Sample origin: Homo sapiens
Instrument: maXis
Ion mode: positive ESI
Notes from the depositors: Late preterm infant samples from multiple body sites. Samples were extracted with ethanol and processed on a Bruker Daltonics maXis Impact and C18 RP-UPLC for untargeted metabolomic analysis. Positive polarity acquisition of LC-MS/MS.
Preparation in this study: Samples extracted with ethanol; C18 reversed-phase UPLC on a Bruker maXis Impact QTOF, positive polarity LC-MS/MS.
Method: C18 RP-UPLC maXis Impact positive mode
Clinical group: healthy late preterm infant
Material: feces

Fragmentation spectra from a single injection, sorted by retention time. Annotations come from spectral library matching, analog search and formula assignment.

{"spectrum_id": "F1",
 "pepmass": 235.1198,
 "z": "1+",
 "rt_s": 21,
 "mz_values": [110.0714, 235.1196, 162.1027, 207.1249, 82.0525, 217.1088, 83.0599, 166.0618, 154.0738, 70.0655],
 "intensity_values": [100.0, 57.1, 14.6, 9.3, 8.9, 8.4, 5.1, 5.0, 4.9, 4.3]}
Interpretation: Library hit: Cyclo(his-pro); C11H14N4O2; [M+H]+; O=C1NC(Cc2cnc[nH]2)C(=O)N2CCCC12. Stereochemistry is not determined.
Peak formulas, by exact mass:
- 235.1196 C11H15N4O2+ (precursor)
- 217.1088 C11H13N4O+ (H2O lost)
- 207.1249 C10H15N4O+ (CO lost)
- 166.0618 C7H8N3O2+ (C4H7N lost)
- 162.1027 C9H12N3+ (C2H3NO2 lost)
- 110.0714 C5H8N3+
- 83.0599 C4H7N2+
- 70.0655 C4H8N+

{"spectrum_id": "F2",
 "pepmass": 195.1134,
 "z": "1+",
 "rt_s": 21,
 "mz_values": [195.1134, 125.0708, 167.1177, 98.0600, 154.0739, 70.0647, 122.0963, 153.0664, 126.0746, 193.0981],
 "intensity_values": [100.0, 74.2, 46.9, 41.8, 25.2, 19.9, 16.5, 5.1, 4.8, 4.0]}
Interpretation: The ion is C10H15N2O2+. Likely class: Carboxylic acids and derivatives. Confidence 1.00.
Peak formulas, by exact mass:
- 195.1134 C10H15N2O2+ (precursor)
- 167.1177 C9H15N2O+ (CO lost)
- 153.0664 C7H9N2O2+ (C3H6 lost)
- 125.0708 C6H9N2O+ (C4H6O lost)
- 122.0963 C8H12N+ (C2H3NO2 lost)
- 98.0600 C5H8NO+ (C5H7NO lost)
- 70.0647 C4H8N+

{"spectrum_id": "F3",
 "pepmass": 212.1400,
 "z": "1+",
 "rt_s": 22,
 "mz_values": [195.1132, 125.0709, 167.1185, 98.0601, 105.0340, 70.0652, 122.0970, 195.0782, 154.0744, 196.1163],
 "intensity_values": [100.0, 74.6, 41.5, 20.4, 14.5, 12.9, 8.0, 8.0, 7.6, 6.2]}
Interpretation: The ion is C10H18N3O2+. Confidence 0.99.
Chance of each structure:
- NCCCC1NC(=O)C2CCCN2C1=O as [M+H]+: 0.21
- 3,6-bis(prop-2-enyl)piperazine-2,5-dione, C=CCC1NC(=O)C(CC=C)NC1=O as [M+NH4]+: 0.06
- C=CCC1NC(=O)C2CCCN2C1=O as [M+NH4]+: 0.05
- O=C1C2CCCN2C(=O)C2CCCN12 as [M+NH4]+: 0.03
- other: 0.65
Peak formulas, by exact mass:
- 195.1132 C10H15N2O2+ (NH3 lost)
- 167.1185 C9H15N2O+ (CH3NO lost)
- 125.0709 C6H9N2O+ (C4H9NO lost)
- 122.0970 C8H12N+ (C2H6N2O2 lost)
- 105.0340 C7H5O+
- 98.0601 C5H8NO+
- 70.0652 C4H8N+

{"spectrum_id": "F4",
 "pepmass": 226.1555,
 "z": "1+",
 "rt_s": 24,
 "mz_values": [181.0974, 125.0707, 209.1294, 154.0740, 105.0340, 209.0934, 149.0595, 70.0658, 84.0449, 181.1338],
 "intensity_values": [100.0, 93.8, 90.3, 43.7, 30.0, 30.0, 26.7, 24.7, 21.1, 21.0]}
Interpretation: The ion is C11H20N3O2+. Confidence 0.99.
Chance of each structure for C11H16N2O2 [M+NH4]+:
- C=C(C)CC1NC(=O)C2CCCN2C1=O: 0.30
- other: 0.70
Peak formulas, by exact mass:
- 209.1294 C11H17N2O2+ (NH3 lost)
- 181.1338 C10H17N2O+ (CH3NO lost)
- 181.0974 C9H13N2O2+ (C2H7N lost)
- 125.0707 C6H9N2O+
- 105.0340 C7H5O+
- 84.0449 C4H6NO+
- 70.0658 C4H8N+

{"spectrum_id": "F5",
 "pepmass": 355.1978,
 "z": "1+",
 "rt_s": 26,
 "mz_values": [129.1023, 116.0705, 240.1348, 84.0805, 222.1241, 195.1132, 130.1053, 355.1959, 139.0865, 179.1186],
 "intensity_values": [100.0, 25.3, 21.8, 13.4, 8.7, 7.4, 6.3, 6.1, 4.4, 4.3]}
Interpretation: C16H27N4O5+; most likely C16H26N4O5 as [M+H]+. No structure assigned. Confidence 0.98.
Chance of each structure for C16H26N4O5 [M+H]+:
- NCCCCC(NC(=O)C1CCC(=O)N1)C(=O)N1CCCC1C(=O)O (in silico): 0.21
- other: 0.79
Peak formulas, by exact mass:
- 355.1959 C16H27N4O5+ (precursor)
- 240.1348 C11H18N3O3+
- 222.1241 C11H16N3O2+
- 195.1132 C10H15N2O2+
- 179.1186 C10H15N2O+
- 139.0865 C7H11N2O+
- 129.1023 C6H13N2O+
- 116.0705 C5H10NO2+
- 84.0805 C5H10N+

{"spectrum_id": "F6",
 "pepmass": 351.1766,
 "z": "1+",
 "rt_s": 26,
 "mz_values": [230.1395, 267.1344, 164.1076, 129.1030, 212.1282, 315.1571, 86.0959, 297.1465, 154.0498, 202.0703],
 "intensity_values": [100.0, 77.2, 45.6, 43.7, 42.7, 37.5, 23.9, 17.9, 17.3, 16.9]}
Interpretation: C14H27N2O8+; most likely C14H26N2O8 as [M+H]+. No structure assigned. Confidence 0.98.
Chance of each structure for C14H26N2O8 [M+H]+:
- CC(C)CC(NCC(=O)C(O)C(O)C(O)CO)C(=O)NCC(=O)O (in silico): 0.10
- CCC(C)C(NCC(=O)C(O)C(O)C(O)CO)C(=O)NCC(=O)O (in silico): 0.04
- other: 0.86
Peak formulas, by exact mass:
- 315.1571 C14H23N2O6+ (2 H2O lost)
- 297.1465 C14H21N2O5+ (3 H2O lost)
- 267.1344 C13H19N2O4+ (CH8O4 lost)
- 230.1395 C11H20NO4+
- 212.1282 C11H18NO3+
- 202.0703 C8H12NO5+
- 164.1076 C10H14NO+
- 154.0498 C7H8NO3+
- 129.1030 C6H13N2O+
- 86.0959 C5H12N+

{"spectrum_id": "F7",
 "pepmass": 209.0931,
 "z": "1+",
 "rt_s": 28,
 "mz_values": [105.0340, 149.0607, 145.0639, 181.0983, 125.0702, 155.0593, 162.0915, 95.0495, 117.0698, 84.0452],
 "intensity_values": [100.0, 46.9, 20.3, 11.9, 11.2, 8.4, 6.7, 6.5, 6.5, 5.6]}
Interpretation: Ion formula probably C10H13N2O3+. Confidence 0.87.
Peak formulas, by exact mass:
- 181.0983 C9H13N2O2+ (CO lost)
- 155.0593 C10H7N2+ (3 H2O lost)
- 149.0607 C9H9O2+ (CH4N2O lost)
- 125.0702 C6H9N2O+ (C4H4O2 lost)
- 117.0698 C9H9+ (CH4N2O3 lost)
- 105.0340 C7H5O+
- 95.0495 C6H7O+
- 84.0452 C4H6NO+

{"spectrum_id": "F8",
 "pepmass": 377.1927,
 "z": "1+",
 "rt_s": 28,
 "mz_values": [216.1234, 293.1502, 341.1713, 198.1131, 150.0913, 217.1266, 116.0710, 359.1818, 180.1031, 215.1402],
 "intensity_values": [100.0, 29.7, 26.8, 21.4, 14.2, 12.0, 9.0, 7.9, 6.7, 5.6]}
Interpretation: C16H29N2O8+; most likely C16H28N2O8 as [M+H]+. No structure assigned. Confidence 0.99.
Chance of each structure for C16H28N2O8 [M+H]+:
- CC(C)C(NCC(=O)C(O)C(O)C(O)CO)C(=O)N1CCCC1C(=O)O (in silico): 0.14
- other: 0.86
Peak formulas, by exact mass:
- 359.1818 C16H27N2O7+ (H2O lost)
- 341.1713 C16H25N2O6+ (2 H2O lost)
- 293.1502 C15H21N2O4+ (CH8O4 lost)
- 216.1234 C10H18NO4+
- 215.1402 C10H19N2O3+
- 198.1131 C10H16NO3+
- 180.1031 C10H14NO2+
- 150.0913 C9H12NO+
- 116.0710 C5H10NO2+

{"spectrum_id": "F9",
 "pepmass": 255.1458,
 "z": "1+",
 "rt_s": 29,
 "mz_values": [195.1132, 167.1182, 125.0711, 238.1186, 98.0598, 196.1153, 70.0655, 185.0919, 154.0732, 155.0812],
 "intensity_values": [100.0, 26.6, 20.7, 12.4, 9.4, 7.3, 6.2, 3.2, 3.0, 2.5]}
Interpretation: The ion is C11H19N4O3+. Confidence 0.99.
Chance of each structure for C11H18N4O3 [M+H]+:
- NC(O)=NCCCC1NC(=O)C2CCCN2C1=O (in silico): 0.12
- other: 0.88
Peak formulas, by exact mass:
- 238.1186 C11H16N3O3+ (NH3 lost)
- 195.1132 C10H15N2O2+ (CH4N2O lost)
- 167.1182 C9H15N2O+ (C2H4N2O2 lost)
- 125.0711 C6H9N2O+
- 98.0598 C5H8NO+
- 70.0655 C4H8N+

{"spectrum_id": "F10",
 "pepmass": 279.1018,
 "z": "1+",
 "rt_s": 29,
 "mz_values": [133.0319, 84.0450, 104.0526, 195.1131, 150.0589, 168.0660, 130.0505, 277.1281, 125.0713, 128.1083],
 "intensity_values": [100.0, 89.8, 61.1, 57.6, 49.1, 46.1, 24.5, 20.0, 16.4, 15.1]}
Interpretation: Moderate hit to gamma-Glutamylmethionine, CSCCC(NC(=O)CCC(N)C(=O)O)C(=O)O; C10H18N2O5S as [M+H]+. The formula is firmer than the structure.
Peak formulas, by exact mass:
- 168.0660 C8H10NO3+
- 150.0589 C5H12NO2S+
- 133.0319 C5H9O2S+
- 130.0505 C5H8NO3+
- 104.0526 C4H10NS+
- 84.0450 C4H6NO+

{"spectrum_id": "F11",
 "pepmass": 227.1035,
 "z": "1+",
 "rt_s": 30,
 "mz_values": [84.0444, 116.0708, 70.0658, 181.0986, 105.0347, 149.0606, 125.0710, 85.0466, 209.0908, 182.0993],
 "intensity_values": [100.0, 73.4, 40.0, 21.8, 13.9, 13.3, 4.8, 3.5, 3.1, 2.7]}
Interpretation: PyroGlu-Pro, C10H14N2O4, [M+H]+, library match (level 2). SMILES O=C1CCC(C(=O)N2CCCC2C(=O)O)N1 A positional isomer or stereoisomer could give the same spectrum.
Peak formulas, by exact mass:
- 209.0908 C10H13N2O3+ (H2O lost)
- 181.0986 C9H13N2O2+ (CH2O2 lost)
- 125.0710 C6H9N2O+
- 116.0708 C5H10NO2+
- 84.0444 C4H6NO+ (*C1CCC(=O)N1)
- 70.0658 C4H8N+ pyrrolinium (proline/pyrrolidine immonium)

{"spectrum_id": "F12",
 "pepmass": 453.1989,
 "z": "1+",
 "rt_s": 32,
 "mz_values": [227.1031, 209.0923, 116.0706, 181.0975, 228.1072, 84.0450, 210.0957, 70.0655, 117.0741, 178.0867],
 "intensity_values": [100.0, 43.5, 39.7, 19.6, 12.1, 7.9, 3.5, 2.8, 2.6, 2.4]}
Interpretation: The ion is C20H29N4O8+. Confidence 0.93.
Peak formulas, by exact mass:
- 227.1031 C10H15N2O4+
- 209.0923 C10H13N2O3+
- 181.0975 C9H13N2O2+
- 116.0706 C5H10NO2+
- 84.0450 C4H6NO+
